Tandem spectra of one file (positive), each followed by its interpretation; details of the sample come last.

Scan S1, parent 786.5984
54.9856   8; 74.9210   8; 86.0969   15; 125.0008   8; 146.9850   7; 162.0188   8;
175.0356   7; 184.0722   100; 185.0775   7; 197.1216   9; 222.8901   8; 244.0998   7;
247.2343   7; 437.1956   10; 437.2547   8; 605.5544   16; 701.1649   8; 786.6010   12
Composition C44H85NO8P+; not identified further. Class: Glycerophospholipids. Confidence 1.00. RT = 6.2 min.
Fragment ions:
m/z 786.6010 precursor
m/z 175.0356 C3H12O6P+
m/z 146.9850 C4H4O4P+
m/z 125.0008 C2H6O4P+
m/z 86.0969 C5H12N+

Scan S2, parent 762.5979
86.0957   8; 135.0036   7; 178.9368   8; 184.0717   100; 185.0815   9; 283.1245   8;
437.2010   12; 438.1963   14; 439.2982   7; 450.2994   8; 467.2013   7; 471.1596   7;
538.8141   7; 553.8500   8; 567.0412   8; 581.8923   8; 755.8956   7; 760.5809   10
Composition C42H85NO8P+; not identified further. Class: Glycerophospholipids. Confidence 0.95. RT = 6.2 min.
Fragment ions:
m/z 450.2994 C22H45NO6P+
m/z 185.0815 C9H13O4+
m/z 178.9368 C3O7P+
m/z 86.0957 C5H12N+

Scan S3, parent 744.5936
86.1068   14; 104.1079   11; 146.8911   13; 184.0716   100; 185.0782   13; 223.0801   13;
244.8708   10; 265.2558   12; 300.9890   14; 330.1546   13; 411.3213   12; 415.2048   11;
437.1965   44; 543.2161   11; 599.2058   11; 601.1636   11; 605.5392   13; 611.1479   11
Level 3: PC O-34:2 | C42H82NO7P | [M+H]+. RT = 6.2 min.
Fragment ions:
m/z 411.3213 C21H48O5P+
m/z 104.1079 C5H14NO+

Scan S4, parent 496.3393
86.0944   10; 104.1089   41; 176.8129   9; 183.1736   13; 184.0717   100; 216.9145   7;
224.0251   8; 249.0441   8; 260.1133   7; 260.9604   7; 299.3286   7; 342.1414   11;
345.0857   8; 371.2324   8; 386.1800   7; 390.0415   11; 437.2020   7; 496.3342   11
Composition C24H51NO7P+; not identified further. Class: Glycerophospholipids. Confidence 1.00. RT = 6.7 min.
Fragment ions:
m/z 496.3342 precursor
m/z 299.3286 C20H43O+ (loss of C4H8NO6P)
m/z 183.1736 C12H23O+

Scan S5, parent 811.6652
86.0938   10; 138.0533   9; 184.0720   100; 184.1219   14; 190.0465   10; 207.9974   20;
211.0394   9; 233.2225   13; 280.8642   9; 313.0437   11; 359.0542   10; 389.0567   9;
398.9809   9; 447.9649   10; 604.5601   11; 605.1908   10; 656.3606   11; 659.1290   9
Lipid: SM 42:3;O2 (C47H91N2O6P, [M+H]+). Only the total of carbons and double bonds is known. RT = 6.9 min.
Fragment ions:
m/z 233.2225 C12H29N2O2+
m/z 211.0394 C13H7O3+
m/z 190.0465 C3H13NO6P+

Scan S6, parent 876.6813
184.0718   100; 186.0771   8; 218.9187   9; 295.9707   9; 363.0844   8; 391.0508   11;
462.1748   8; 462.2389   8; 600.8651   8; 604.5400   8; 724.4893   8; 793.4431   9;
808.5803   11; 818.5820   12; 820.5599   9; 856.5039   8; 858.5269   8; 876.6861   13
Lipid: PC O-44:6 (C52H94NO7P, [M+H]+). RT = 8.1 min.
Fragment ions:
m/z 876.6861 precursor
m/z 604.5400 C35H75NO4P+
m/z 462.2389 C25H37NO5P+

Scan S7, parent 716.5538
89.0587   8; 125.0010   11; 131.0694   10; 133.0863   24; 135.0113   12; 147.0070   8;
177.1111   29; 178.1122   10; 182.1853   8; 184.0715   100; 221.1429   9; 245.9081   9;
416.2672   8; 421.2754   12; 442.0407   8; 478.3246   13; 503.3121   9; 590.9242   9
ether phosphatidylcholine; PC O-32:2; C40H78NO7P; [M+H]+. RT = 8.1 min.
Fragment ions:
m/z 503.3121 C26H48O7P+
m/z 131.0694 C6H11O3+

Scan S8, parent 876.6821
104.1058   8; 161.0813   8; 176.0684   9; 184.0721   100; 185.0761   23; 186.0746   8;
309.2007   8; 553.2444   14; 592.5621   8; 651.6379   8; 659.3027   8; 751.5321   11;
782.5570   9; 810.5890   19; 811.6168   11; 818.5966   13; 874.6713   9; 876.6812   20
[M+H]+ of PC O-44:6, C52H94NO7P (rule-based lipid annotation). RT = 8.6 min.
Fragment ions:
m/z 876.6812 precursor
m/z 161.0813 C7H13O4+
m/z 104.1058 C5H14NO+

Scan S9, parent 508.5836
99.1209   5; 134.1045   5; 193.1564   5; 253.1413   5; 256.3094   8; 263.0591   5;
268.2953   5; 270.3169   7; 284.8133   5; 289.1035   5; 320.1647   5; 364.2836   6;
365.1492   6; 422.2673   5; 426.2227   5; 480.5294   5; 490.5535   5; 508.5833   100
No annotation. RT = 10.3 min

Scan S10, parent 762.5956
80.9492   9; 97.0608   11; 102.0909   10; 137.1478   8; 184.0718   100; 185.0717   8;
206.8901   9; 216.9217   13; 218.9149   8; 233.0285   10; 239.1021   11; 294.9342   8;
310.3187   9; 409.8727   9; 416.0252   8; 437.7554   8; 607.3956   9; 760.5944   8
Level 3: PC 34:0 | C42H84NO8P | [M+H]+. RT = 11.1 min.
Fragment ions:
m/z 102.0909 C5H12NO+

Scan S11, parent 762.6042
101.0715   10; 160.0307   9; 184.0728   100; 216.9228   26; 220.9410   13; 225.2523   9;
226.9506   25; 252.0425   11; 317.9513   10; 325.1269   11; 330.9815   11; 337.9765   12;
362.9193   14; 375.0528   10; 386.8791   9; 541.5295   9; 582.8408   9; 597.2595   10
[M+H]+ of PC 34:0, C42H84NO8P (rule-based lipid annotation). Only the total of carbons and double bonds is known. RT = 13.1 min

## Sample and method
Sample origin: Homo sapiens
MS platform: maXis
Study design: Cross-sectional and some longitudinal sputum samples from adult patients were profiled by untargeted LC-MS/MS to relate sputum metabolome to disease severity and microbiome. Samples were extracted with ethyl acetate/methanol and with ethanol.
Preparation in this study: Sputum thawed, extracted with ethyl acetate/methanol or ethanol, diluted in methanol with ampicillin standard; UPLC Kinetex C18 column, 0.1% formic acid water/acetonitrile gradient, Bruker maXis impact qTOF.
Material: mouth rinse
Method: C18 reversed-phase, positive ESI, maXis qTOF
Data set: Cross Sectional CF Sputum Samples
Keywords: cystic fibrosis, sputum
